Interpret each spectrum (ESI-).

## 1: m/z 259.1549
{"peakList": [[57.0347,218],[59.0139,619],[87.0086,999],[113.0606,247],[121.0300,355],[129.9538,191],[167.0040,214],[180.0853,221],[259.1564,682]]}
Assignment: Composition C13H23O5-; not identified further. tR 19.2 min. Energy setting: 30.
Peak assignments: 57.0347 C3H5O- | 59.0139 C2H3O2- | 87.0086 C3H3O3- | 113.0606 C6H9O2- | 121.0300 C7H5O2- | 259.1564 C13H23O5- precursor

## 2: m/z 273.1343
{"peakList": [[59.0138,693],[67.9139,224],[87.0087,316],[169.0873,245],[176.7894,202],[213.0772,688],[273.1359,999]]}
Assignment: Composition C13H21O6-; not identified further. tR 19.2 min. Energy setting: 30.
Peak assignments: 59.0138 C2H3O2- | 87.0087 C3H3O3- | 169.0873 C9H13O3- | 213.0772 C10H13O5- | 273.1359 C13H21O6- precursor

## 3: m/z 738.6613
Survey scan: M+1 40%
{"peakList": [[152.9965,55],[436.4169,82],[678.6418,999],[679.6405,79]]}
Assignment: Composition C45H88NO6-; not identified further. Likely class: Sphingolipids. tR 19.3 min. Energy setting: 30.
Peak assignments: 436.4169 C28H54NO2- | 678.6418 C43H84NO4-

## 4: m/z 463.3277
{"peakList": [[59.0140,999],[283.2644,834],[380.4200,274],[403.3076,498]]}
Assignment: Composition C24H47O8-; not identified further. Another ion of the same compound would help confirm this. tR 19.3 min. Energy setting: 30.
Peak assignments: 59.0140 C2H3O2- | 283.2644 C18H35O2- | 403.3076 C22H43O6-

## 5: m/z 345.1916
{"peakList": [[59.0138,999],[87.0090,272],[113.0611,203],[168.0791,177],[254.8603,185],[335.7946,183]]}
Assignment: Composition C17H29O7-; not identified further. tR 19.2 min. Energy setting: 30.
Peak assignments: 59.0138 C2H3O2- | 87.0090 C3H3O3- | 113.0611 C6H9O2- | 168.0791 C9H12O3-•

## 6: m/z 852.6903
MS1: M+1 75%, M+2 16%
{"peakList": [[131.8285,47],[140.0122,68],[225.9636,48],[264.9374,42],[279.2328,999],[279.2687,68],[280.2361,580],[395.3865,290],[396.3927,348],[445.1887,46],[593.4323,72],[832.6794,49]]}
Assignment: Unassigned. tR 19.2 min. Energy setting: 30.

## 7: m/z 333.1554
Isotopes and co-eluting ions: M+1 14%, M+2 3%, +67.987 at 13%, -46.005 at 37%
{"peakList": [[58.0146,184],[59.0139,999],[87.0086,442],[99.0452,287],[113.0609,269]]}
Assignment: Best ion formula, uncertain: C15H25O8-. tR 19.3 min. Energy setting: 30.
Peak assignments: 59.0139 C2H3O2- | 87.0086 C3H3O3- | 99.0452 C5H7O2- | 113.0609 C6H9O2-

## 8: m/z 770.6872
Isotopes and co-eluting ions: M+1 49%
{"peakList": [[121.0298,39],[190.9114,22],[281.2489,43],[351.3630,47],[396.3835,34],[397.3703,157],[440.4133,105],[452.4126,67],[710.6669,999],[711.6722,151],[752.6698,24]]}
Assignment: Ion C46H92NO7-, likely [M+CH3COO]- of C44H89NO5; structure open. Likely class: Sphingolipids. tR 19.2 min. Energy setting: 30.
Peak assignments: 281.2489 C18H33O2- | 351.3630 C24H47O- | 397.3703 C28H47N-• | 710.6669 C44H88NO5-

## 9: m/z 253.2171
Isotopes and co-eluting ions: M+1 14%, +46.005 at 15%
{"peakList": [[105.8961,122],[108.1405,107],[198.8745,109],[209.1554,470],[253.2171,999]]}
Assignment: Composition C16H29O2-; not identified further. May be an in-source fragment. tR 19.2 min. Energy setting: 30.
Peak assignments: 209.1554 C13H21O2- | 253.2171 C16H29O2- precursor

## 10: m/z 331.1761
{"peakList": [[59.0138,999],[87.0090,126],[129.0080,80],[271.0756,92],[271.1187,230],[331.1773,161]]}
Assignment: Composition C16H27O7-; not identified further. tR 19.2 min. Energy setting: 30.
Peak assignments: 59.0138 C2H3O2- | 87.0090 C3H3O3- | 271.1187 C13H19O6- | 331.1773 C16H27O7- precursor

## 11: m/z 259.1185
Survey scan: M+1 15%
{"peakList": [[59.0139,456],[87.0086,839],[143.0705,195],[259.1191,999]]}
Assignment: Composition C12H19O6-; not identified further. tR 19.2 min. Energy setting: 30.
Peak assignments: 59.0139 C2H3O2- | 87.0086 C3H3O3- | 143.0705 C7H11O3- | 259.1191 C12H19O6- precursor

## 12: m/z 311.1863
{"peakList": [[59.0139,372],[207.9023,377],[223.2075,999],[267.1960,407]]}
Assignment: Composition C17H27O5-; not identified further. tR 19.2 min. Energy setting: 30.
Peak assignments: 59.0139 C2H3O2- | 223.2075 C15H27O- | 267.1960 C16H27O3-

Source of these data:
Species: Caenorhabditis elegans
MS platform: Thermo Orbitrap ID-X Tribrid
Sample: genotype: osm-8(dr170) ptr-23(dr180) double mutant; medium: NGM plates with OP50, 51 mM NaCl; method: negative mode lipidomics, C18; time: day 1 adult; material: whole worms (day 1 adults); sample source: C.Elegans tissue
Dataset: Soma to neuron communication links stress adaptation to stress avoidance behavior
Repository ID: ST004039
